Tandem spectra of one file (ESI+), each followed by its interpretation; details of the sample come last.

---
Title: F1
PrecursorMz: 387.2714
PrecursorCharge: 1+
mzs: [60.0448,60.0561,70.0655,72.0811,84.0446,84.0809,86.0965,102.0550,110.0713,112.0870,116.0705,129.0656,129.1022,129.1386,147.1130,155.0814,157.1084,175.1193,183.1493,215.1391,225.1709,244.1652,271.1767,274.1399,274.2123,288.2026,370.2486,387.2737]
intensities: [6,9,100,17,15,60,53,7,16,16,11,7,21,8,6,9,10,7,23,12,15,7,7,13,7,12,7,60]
assignment: ["C2H6NO+",null,"C4H8N+","C4H10N+","C4H6NO+","C5H10N+","C5H12N+","C4H8NO2+","C5H8N3+","C5H10N3+","C5H10NO2+","C5H9N2O2+",null,"C7H17N2+","C6H15N2O2+","C7H11N2O2+","C6H13N4O+","C6H15N4O2+","C10H19N2O+","C10H19N2O3+","C11H21N4O+","C11H22N3O3+","C12H23N4O3+","C9H18N6O4+•","C13H28N3O3+","C12H26N5O3+ (loss of C5H9NO)",null,"C17H35N6O4+ precursor"]
C17H35N6O4+; most likely C17H34N6O4 as [M+H]+. No structure assigned. Likely class: Polypeptides. Retention 43 s.

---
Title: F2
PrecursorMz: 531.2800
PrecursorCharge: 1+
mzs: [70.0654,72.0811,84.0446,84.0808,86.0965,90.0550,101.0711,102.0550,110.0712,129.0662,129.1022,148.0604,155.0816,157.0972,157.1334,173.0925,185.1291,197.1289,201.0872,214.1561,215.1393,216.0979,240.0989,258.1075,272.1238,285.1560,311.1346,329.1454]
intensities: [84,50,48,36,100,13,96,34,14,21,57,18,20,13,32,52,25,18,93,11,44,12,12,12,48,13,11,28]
assignment: ["C4H8N+","C4H10N+","C4H6NO+","C5H10N+","C5H12N+","C3H8NO2+","C4H9N2O+","C4H8NO2+","C5H8N3+","C5H9N2O2+",null,"C5H10NO4+","C7H11N2O2+","C7H13N2O2+","C8H17N2O+","C7H13N2O3+","C9H17N2O2+","C10H17N2O2+","C8H13N2O4+","C10H20N3O2+","C10H19N2O3+","C8H14N3O4+","C10H14N3O4+",null,"C11H18N3O5+",null,null,"C13H21N4O6+"]
C22H39N6O9+; most likely C22H38N6O9 as [M+H]+. No structure assigned. Likely class: Carboxylic acids and derivatives. Retention 46 s.

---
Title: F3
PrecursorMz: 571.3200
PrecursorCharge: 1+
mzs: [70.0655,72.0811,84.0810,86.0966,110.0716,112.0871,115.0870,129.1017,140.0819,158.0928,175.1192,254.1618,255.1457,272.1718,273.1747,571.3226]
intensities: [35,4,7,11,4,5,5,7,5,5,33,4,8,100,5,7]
assignment: ["C4H8N+","C4H10N+","C5H10N+","C5H12N+",null,"C5H10N3+","C5H11N2O+",null,"C6H10N3O+","C6H12N3O2+","C6H15N4O2+",null,"C11H19N4O3+","C11H22N5O3+",null,"C24H43N8O8+ precursor"]
Ion formula C24H43N8O8+; adduct and structure open. Likely class: Polypeptides. Retention 116 s.

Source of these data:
Organism or sample type: Mus musculus
Acquired on: Q Exactive
Material: stomach
Extract: methanol-water (1:1)
Method: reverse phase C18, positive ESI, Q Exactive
Project: ABX 3D Mouse Plates 1-16
MassIVE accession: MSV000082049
